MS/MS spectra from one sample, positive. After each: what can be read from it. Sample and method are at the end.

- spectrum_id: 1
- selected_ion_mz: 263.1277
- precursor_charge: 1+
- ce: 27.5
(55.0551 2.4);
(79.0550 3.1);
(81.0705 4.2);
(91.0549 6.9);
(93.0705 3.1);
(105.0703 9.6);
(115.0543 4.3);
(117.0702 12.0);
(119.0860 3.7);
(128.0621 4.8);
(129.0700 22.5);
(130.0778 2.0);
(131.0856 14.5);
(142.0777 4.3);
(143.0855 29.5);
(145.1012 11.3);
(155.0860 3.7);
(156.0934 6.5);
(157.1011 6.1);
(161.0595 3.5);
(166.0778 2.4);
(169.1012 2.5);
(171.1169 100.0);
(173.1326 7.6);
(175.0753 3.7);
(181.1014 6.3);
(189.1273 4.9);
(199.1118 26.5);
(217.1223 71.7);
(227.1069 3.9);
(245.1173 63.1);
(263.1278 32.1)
Assigned ions: 245.1173 C15H17O3+, 217.1223 C14H17O2+, 199.1118 C14H15O+, 171.1169 C13H15+, 143.0855 C11H11+, 129.0700 C10H9+. Ion C15H19O4+, likely [M+H]+ of C15H18O4; structure open. Confidence 0.94.

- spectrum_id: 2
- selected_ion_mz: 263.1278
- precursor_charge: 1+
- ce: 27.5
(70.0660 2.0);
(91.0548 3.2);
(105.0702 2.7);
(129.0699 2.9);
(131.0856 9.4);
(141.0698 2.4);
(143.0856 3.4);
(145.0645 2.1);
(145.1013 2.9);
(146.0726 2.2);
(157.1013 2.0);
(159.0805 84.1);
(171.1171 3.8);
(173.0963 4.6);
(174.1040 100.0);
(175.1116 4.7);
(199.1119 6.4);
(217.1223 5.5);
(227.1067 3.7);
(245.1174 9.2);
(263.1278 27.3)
Assigned ions: 245.1174 C15H17O3+, 217.1223 C14H17O2+, 199.1119 C14H15O+, 175.1116 C12H15O+, 159.0805 C11H11O+, 131.0856 C10H11+. Composition C15H19O4+; not identified further. Confidence 1.00.

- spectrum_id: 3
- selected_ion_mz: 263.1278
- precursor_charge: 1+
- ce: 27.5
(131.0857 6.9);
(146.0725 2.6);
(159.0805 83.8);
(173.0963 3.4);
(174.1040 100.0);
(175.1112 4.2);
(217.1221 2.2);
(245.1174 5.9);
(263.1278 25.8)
Assigned ions: 245.1174 C15H17O3+, 175.1112 C12H15O+, 159.0805 C11H11O+, 131.0857 C10H11+. Composition C15H19O4+; not identified further. Confidence 1.00.

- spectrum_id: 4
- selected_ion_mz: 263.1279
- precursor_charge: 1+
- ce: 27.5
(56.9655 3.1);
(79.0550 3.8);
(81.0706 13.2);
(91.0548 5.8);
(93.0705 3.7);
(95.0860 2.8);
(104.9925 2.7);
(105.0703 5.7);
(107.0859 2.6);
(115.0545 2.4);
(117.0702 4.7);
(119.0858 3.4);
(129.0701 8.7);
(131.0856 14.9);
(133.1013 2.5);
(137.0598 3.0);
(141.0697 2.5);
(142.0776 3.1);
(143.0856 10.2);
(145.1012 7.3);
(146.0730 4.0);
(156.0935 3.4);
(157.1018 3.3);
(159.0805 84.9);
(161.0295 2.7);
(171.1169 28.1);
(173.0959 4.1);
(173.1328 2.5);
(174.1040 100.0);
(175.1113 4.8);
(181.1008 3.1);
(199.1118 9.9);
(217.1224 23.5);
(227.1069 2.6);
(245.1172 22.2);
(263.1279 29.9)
Fragment formulas: 217.1224 C14H17O2+, 171.1169 C13H15+, 159.0805 C11H11O+. Composition C15H19O4+; not identified further. Confidence 1.00.

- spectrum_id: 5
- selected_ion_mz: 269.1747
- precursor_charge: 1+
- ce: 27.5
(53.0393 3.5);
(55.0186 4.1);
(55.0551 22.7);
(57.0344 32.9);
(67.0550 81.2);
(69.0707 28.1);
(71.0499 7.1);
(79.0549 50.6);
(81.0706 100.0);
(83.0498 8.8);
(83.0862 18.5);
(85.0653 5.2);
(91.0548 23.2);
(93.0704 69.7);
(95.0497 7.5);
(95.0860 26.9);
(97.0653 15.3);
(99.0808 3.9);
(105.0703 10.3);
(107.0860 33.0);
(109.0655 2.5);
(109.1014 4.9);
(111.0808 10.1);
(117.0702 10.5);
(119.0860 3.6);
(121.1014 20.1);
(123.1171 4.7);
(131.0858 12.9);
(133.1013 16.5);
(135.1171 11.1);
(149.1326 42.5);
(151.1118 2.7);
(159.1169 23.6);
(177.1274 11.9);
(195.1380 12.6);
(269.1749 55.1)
Composition C15H25O4+; not identified further. Confidence 1.00.

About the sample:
Organism listed for the study: Taraxacum mongolicum
Acquired on: Q Exactive
Title: Reference metabolome of Taraxacum mongolicum, several tissues, redundant spectra removed
